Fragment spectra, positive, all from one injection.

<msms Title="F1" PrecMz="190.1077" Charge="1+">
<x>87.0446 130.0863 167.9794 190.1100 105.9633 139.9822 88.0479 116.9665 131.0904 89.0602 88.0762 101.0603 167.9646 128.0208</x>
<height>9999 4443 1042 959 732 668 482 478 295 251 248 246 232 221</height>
<annotation>"C4H7O2+" "C6H12NO2+" "" "C8H16NO4+ precursor" "" "" "" "" "" "" "" "" "" ""</annotation>
</msms>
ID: Composition C8H16NO4+; not identified further. Estimated probability 1.00. tR 3.4 min.

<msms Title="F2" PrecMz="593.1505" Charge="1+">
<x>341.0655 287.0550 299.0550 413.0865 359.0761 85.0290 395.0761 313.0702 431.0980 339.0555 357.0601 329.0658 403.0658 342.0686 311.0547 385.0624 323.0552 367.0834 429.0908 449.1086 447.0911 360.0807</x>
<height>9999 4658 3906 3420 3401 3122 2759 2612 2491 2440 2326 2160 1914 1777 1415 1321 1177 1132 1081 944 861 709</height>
<annotation>"C18H13O7+" "C15H11O6+" "C16H11O6+" "C21H17O9+" "C18H15O8+" "C4H5O2+" "C21H15O8+" "C17H13O6+" "C21H19O10+" "C11H15O12+" "C18H13O8+" "C17H13O7+" "C19H15O10+" "" "C17H11O6+" "C12H17O14+" "C18H11O6+" "C20H15O7+" "C14H21O15+" "C21H21O11+" "" ""</annotation>
</msms>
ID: Ion C27H29O15+, likely [M+H]+ of C27H28O15; structure open. Estimated probability 0.97. tR 3.1 min.

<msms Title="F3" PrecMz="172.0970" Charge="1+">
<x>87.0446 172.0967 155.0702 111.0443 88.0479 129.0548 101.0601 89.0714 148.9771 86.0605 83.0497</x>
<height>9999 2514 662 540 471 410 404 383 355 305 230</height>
<annotation>"C4H7O2+" "C8H14NO3+ precursor" "C8H11O3+" "C6H7O2+" "" "C6H9O3+" "C5H9O2+" "" "" "" ""</annotation>
</msms>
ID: Composition C8H14NO3+; not identified further. Estimated probability 0.99. tR 3.4 min.

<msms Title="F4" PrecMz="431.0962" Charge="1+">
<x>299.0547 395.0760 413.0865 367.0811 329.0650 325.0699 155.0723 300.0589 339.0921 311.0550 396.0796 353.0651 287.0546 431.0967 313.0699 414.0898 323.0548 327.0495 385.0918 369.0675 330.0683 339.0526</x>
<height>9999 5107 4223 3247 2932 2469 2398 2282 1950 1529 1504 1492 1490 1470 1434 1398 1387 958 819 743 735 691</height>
<annotation>"C16H11O6+" "C21H15O8+" "C21H17O9+" "C20H15O7+" "C17H13O7+" "" "" "" "" "C17H11O6+" "" "C19H13O7+" "C15H11O6+" "C21H19O10+ precursor" "C17H13O6+" "" "C18H11O6+" "C17H11O7+" "C20H17O8+" "" "" "C18H11O7+"</annotation>
</msms>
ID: Composition C21H19O10+; not identified further. Estimated probability 0.99. tR 3.0 min.

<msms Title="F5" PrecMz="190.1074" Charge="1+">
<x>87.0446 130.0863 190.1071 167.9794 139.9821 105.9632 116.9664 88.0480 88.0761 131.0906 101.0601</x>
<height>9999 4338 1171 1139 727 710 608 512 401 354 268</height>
<annotation>"C4H7O2+" "C6H12NO2+" "C8H16NO4+ precursor" "" "" "" "" "" "C4H10NO+" "" ""</annotation>
</msms>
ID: Composition C8H16NO4+; not identified further. Estimated probability 1.00. tR 3.0 min.

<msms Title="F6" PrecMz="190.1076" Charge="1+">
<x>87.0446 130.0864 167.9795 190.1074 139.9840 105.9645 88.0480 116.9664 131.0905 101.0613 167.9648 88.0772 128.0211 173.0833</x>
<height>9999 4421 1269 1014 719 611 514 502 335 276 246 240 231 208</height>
<annotation>"C4H7O2+" "C6H12NO2+" "" "C8H16NO4+ precursor" "" "" "" "" "" "" "" "" "" ""</annotation>
</msms>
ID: Composition C8H16NO4+; not identified further. Estimated probability 1.00. tR 3.1 min.

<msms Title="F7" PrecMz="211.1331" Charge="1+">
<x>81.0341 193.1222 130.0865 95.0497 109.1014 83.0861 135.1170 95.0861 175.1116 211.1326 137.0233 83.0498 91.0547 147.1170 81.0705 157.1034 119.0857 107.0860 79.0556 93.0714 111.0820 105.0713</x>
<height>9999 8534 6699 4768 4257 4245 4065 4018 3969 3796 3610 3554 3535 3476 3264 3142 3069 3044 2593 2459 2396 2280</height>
<annotation>"C5H5O+" "C12H17O2+" "" "C6H7O+" "C8H13+" "C6H11+" "C10H15+" "C7H11+" "C12H15O+" "C12H19O3+ precursor" "" "C5H7O+" "C7H7+" "C11H15+" "C6H9+" "" "C9H11+" "C8H11+" "" "" "" ""</annotation>
</msms>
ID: Composition C12H19O3+; not identified further. Estimated probability 1.00. tR 3.2 min.
Candidates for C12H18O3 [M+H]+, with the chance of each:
- 28% 2-furan-octanoic acid, O=C(O)CCCCCCCc1ccco1
- 72% other

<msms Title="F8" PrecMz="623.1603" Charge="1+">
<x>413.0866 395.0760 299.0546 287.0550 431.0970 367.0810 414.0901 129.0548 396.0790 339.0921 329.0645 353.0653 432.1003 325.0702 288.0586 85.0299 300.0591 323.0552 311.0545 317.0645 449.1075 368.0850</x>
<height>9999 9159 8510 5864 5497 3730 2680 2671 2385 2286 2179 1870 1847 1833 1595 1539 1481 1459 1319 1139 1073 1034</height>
<annotation>"C21H17O9+" "C21H15O8+" "C16H11O6+" "C15H11O6+" "C21H19O10+" "C20H15O7+" "" "C6H9O3+" "" "C12H19O11+" "" "C19H13O7+" "" "C18H13O6+" "" "" "" "C18H11O6+" "C17H11O6+" "" "C21H21O11+" ""</annotation>
</msms>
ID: Ion C28H31O16+, likely [M+H]+ of C28H30O16; structure open. Estimated probability 0.96. tR 3.1 min.

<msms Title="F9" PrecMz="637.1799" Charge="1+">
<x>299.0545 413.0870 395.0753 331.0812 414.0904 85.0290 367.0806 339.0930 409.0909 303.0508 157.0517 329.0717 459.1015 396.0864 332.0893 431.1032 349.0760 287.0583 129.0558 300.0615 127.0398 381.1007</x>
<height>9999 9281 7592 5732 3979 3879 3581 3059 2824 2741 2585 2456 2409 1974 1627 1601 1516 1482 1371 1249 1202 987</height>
<annotation>"C16H11O6+" "C21H17O9+" "C21H15O8+" "C17H15O7+" "" "C4H5O2+" "C20H15O7+" "C12H19O11+" "C22H17O8+" "C15H11O7+" "" "C10H17O12+" "C15H23O16+" "C21H16O8+•" "C17H16O7+•" "C14H23O15+" "C13H17O11+" "" "C6H9O3+" "" "C6H7O3+" ""</annotation>
</msms>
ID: Ion C29H33O16+, likely [M+H]+ of C29H32O16; structure open. Estimated probability 0.97. tR 3.4 min.

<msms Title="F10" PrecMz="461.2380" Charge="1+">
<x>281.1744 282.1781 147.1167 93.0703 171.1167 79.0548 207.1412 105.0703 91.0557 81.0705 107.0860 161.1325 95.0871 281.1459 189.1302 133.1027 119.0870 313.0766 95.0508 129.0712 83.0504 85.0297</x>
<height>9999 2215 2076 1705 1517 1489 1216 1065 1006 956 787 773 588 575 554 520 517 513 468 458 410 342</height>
<annotation>"C16H25O4+" "" "C11H15+" "C7H9+" "C13H15+" "C6H7+" "" "C8H9+" "" "C6H9+" "C8H11+" "C12H17+" "" "" "" "" "" "" "" "" "" ""</annotation>
</msms>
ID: Ion C22H37O10+, likely [M+H]+ of C22H36O10; structure open. Estimated probability 0.94. tR 3.4 min.

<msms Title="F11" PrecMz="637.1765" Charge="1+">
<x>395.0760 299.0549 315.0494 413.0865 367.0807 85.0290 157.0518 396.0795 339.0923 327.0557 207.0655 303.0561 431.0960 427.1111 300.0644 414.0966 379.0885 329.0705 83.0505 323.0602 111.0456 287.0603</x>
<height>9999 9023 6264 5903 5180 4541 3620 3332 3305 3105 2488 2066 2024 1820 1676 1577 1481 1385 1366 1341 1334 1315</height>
<annotation>"C21H15O8+" "C16H11O6+" "C16H11O7+" "C21H17O9+" "C20H15O7+" "C4H5O2+" "" "" "C12H19O11+" "C10H15O12+" "C11H11O4+" "C8H15O12+" "" "C15H23O14+" "C16H12O6+•" "C21H18O9+•" "C14H19O12+" "" "" "C11H15O11+" "" "C8H15O11+"</annotation>
</msms>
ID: Ion C29H33O16+, likely [M+H]+ of C29H32O16; structure open. Estimated probability 0.98. tR 3.2 min.

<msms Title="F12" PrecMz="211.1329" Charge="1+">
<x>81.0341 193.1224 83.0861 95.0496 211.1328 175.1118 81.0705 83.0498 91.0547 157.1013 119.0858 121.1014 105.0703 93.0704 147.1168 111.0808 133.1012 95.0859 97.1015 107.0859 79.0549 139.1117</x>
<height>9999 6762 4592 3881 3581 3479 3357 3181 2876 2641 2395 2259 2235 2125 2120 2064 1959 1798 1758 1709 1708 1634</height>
<annotation>"C5H5O+" "C12H17O2+" "C6H11+" "C6H7O+" "C12H19O3+ precursor" "C12H15O+" "C6H9+" "C5H7O+" "C7H7+" "C12H13+" "C9H11+" "C9H13+" "C8H9+" "C7H9+" "C11H15+" "C7H11O+" "C10H13+" "C7H11+" "C7H13+" "C8H11+" "C6H7+" "C9H15O+"</annotation>
</msms>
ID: Composition C12H19O3+; not identified further. Estimated probability 1.00. tR 3.1 min.
Candidates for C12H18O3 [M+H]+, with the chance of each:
- 29% 2-furan-octanoic acid, O=C(O)CCCCCCCc1ccco1
- 71% other

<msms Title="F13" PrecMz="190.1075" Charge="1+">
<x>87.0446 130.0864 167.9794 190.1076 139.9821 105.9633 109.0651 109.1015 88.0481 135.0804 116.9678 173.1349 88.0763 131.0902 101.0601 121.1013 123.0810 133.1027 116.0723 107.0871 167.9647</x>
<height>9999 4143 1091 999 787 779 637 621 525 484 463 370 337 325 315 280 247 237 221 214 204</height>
<annotation>"C4H7O2+" "C6H12NO2+" "" "C8H16NO4+ precursor" "" "" "C7H9O+" "" "" "" "" "" "" "" "" "" "" "" "" "" ""</annotation>
</msms>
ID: Composition C8H16NO4+; not identified further. Likely class: Carboxylic acids and derivatives. Estimated probability 1.00. tR 3.3 min.

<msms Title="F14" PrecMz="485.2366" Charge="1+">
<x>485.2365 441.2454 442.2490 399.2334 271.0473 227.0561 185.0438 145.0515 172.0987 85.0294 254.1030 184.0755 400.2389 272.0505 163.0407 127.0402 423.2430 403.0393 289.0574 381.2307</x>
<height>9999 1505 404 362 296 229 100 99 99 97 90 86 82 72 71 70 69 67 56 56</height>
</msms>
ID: Unknown. tR 2.9 min.

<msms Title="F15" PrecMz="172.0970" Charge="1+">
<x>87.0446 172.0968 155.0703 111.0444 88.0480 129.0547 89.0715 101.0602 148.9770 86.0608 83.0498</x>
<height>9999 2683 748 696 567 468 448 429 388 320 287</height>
<annotation>"C4H7O2+" "C8H14NO3+ precursor" "C8H11O3+" "C6H7O2+" "" "C6H9O3+" "" "C5H9O2+" "" "" ""</annotation>
</msms>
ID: Composition C8H14NO3+; not identified further. Estimated probability 0.99. tR 3.2 min.

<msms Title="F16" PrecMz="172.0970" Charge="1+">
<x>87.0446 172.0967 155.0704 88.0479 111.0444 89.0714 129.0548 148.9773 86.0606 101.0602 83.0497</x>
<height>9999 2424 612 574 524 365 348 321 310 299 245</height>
<annotation>"C4H7O2+" "C8H14NO3+ precursor" "C8H11O3+" "" "C6H7O2+" "" "" "" "" "" ""</annotation>
</msms>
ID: Composition C8H14NO3+; not identified further. Estimated probability 0.99. tR 3.5 min.

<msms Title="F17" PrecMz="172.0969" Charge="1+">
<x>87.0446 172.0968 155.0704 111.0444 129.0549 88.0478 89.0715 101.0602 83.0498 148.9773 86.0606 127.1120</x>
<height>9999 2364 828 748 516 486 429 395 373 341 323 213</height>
<annotation>"C4H7O2+" "C8H14NO3+ precursor" "C8H11O3+" "C6H7O2+" "C6H9O3+" "" "" "" "" "" "" ""</annotation>
</msms>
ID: Composition C8H14NO3+; not identified further. Estimated probability 0.99. tR 3.1 min.

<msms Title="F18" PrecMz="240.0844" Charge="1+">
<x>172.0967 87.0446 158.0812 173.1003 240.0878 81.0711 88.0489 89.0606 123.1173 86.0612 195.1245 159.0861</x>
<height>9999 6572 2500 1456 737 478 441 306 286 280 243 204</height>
<annotation>"C8H14NO3+" "C4H7O2+" "C7H12NO3+" "" "" "C6H9+" "" "" "" "" "" ""</annotation>
</msms>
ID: Ion C9H15NNaO5+, likely [M+Na]+ of C9H15NO5; structure open. Another ion of the same compound would help confirm this. Estimated probability 0.92. tR 3.5 min.

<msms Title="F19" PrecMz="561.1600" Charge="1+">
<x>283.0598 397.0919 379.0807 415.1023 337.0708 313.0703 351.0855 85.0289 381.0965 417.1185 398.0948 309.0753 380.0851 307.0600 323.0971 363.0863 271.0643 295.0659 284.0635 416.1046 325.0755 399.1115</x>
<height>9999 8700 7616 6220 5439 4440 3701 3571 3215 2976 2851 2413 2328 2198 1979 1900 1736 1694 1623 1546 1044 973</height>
<annotation>"C16H11O5+" "C21H17O8+" "C21H15O7+" "C21H19O9+" "C19H13O6+" "C17H13O6+" "C20H15O6+" "C4H5O2+" "C21H17O7+" "C21H21O9+" "" "C18H13O5+" "" "C18H11O5+" "C12H19O10+" "C21H15O6+" "" "C10H15O10+" "" "" "" ""</annotation>
</msms>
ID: cassiaoccidentalin A, CC1OC(c2c(O)cc3oc(-c4ccc(O)cc4)cc(=O)c3c2O)C(OC2OC(C)C(O)C(O)C2O)C(=O)C1O or a close isomer (C27H28O13, [M+H]+). Likely class: Flavonoids. Estimated probability 0.91. tR 3.1 min.
Candidates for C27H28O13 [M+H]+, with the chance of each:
- 17% cassiaoccidentalin A, CC1OC(c2c(O)cc3oc(-c4ccc(O)cc4)cc(=O)c3c2O)C(OC2OC(C)C(O)C(O)C2O)C(=O)C1O
- 4% CC1OC(c2c(O)cc(O)c3c(=O)cc(-c4ccc(O)cc4)oc23)C(OC2OC(C)C(O)C(O)C2O)C(=O)C1O
- 79% other

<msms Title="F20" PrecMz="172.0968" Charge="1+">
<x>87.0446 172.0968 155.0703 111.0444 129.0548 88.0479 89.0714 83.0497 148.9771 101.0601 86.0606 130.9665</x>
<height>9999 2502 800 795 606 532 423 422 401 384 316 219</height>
<annotation>"C4H7O2+" "C8H14NO3+ precursor" "C8H11O3+" "C6H7O2+" "C6H9O3+" "" "" "C5H7O+" "" "" "" ""</annotation>
</msms>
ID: Composition C8H14NO3+; not identified further. Estimated probability 0.99. tR 3.0 min.

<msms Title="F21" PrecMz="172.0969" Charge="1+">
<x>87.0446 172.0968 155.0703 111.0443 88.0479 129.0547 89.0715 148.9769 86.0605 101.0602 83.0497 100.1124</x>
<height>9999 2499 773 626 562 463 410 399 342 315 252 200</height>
<annotation>"C4H7O2+" "C8H14NO3+ precursor" "C8H11O3+" "C6H7O2+" "" "C6H9O3+" "" "" "" "" "" ""</annotation>
</msms>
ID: Composition C8H14NO3+; not identified further. Estimated probability 0.99. tR 3.3 min.

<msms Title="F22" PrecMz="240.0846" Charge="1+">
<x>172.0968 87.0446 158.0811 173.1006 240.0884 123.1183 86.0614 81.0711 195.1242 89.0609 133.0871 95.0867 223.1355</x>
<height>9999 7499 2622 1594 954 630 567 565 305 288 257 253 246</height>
<annotation>"C8H14NO3+" "C4H7O2+" "C7H12NO3+" "" "" "" "" "" "" "" "" "" ""</annotation>
</msms>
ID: Ion C9H15NNaO5+, likely [M+Na]+ of C9H15NO5; structure open. Another ion of the same compound would help confirm this. Estimated probability 0.91. tR 3.4 min.

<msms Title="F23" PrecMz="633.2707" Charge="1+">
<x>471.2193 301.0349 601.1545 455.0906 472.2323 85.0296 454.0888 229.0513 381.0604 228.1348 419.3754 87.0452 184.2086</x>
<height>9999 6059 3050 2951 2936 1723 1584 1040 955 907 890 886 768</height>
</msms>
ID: Not annotated. tR 3.1 min.

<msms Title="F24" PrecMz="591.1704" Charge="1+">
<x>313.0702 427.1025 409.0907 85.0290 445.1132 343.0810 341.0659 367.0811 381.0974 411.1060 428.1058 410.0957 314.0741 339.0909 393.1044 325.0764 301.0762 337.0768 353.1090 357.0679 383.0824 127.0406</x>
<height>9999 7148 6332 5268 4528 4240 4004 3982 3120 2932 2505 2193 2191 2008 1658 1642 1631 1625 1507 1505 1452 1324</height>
<annotation>"C17H13O6+" "C22H19O9+" "" "C4H5O2+" "C22H21O10+" "C18H15O7+" "C18H13O7+" "C20H15O7+" "C21H17O7+" "" "" "" "" "" "C15H21O12+" "C11H17O11+" "C9H17O11+" "C12H17O11+" "C13H21O11+" "C11H17O13+" "C13H19O13+" ""</annotation>
</msms>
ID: Ion C28H31O14+, likely [M+H]+ of C28H30O14; structure open. Estimated probability 0.95. tR 3.1 min.
Candidates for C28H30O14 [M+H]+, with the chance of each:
- 13% COc1cc(-c2cc(=O)c3c(O)c(C4OC(C)C(O)C(=O)C4OC4OC(C)C(O)C(O)C4O)c(O)cc3o2)ccc1O (in silico)
- 87% other

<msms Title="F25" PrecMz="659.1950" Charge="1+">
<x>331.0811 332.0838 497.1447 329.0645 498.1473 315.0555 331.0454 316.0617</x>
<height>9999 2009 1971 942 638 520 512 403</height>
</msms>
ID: No annotation. tR 3.3 min.

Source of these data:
Species: Zea mays
MS platform: Q-Exactive
Run details: health: healthy; method: Q-Exactive LC-MS/MS
Project: 3D-Maize I
